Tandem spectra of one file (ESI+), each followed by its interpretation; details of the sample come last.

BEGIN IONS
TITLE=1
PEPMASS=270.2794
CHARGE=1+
88.076 7 C4H10NO+
102.091 13 C5H12NO+
116.107 4 C6H14NO+
214.218 3
270.279 100 C17H36NO+ precursor
END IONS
C17H36NO+; most likely C17H35NO as [M+H]+. No structure assigned. Class: Fatty Acyls. It comes off at 8.0 min.

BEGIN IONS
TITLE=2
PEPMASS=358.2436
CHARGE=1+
89.060 60 C4H9O2+
100.112 39
101.117 3
103.075 100 C5H11O2+
104.078 7
107.071 4
114.090 15
117.139 9
126.094 4
130.065 20
133.086 35 C6H13O3+
147.101 11 C7H15O3+
177.113 9
182.154 21 C11H20NO+
196.170 24 C12H22NO+
197.170 4
209.168 8
210.146 9
213.196 60
214.198 6
226.193 14
297.189 4
322.249 62
323.248 10
340.259 59
341.213 5
341.259 9
END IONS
Ion formula C15H36NO8+; adduct and structure open. Class: Organooxygen compounds. It comes off at 3.2 min.

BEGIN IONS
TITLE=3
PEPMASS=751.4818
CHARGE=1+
227.201 2 C14H27O2+
228.205 1
619.403 1 C30H60NaO11+
751.482 100 C36H72NaO14+ precursor
END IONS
Ion formula C36H72NaO14+; adduct and structure open. It comes off at 6.9 min.
Chance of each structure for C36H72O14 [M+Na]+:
- CCCCCCCCCCCC(=O)OCCOCCOCCOCCOCCOCCOCCOCCOCCOCCOCCOCCO 25%
- other 75%

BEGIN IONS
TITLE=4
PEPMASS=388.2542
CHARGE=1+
87.044 3
89.060 100 C4H9O2+
90.064 4
133.086 84 C6H13O3+
134.089 6
177.112 27 C8H17O4+
221.138 3
239.146 2
327.199 2
371.226 9 C16H35O9+ (loss of NH3)
END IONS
[M+NH4]+ of C16H34O9: Octaethylene glycol, OCCOCCOCCOCCOCCOCCOCCOCCO. Class: Organooxygen compounds. It comes off at 3.0 min.
Chance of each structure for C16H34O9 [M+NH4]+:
- Octaethylene glycol, OCCOCCOCCOCCOCCOCCOCCOCCO 90%
- other 10%

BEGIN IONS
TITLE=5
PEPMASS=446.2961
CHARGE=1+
87.043 5 C4H7O2+
89.061 87 C4H9O2+
103.076 100 C5H11O2+
104.079 10
131.072 3
133.086 83 C6H13O3+
147.101 44 C7H15O3+
177.111 29 C8H17O4+
188.923 3
191.127 3
221.137 5 C10H21O5+
253.162 3
429.268 21 C19H41O10+ (loss of NH3)
END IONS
C19H44NO10+; most likely C19H40O10 as [M+NH4]+. No structure assigned. Class: Organooxygen compounds. It comes off at 3.4 min.
Chance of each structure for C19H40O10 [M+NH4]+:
- nonaethylene glycol monomethyl ether, COCCOCCOCCOCCOCCOCCOCCOCCOCCO 50%
- other 50%

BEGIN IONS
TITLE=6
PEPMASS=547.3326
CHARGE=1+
87.045 5
89.060 100 C4H9O2+
90.063 6
117.091 2
131.071 7 C6H11O3+
133.086 100 C6H13O3+
134.090 6
175.096 3
177.112 25 C8H17O4+
178.116 4
221.138 4
END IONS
Ion formula C24H51O13+; adduct and structure open. Class: Organooxygen compounds. It comes off at 3.5 min.

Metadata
Source given for the study: Marine Sediment
MS platform: impact
Material: marine reef sediment
Extract: 50% methanol
Method: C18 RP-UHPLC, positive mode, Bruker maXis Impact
Project: SEED Sediment Samples Dec 2018
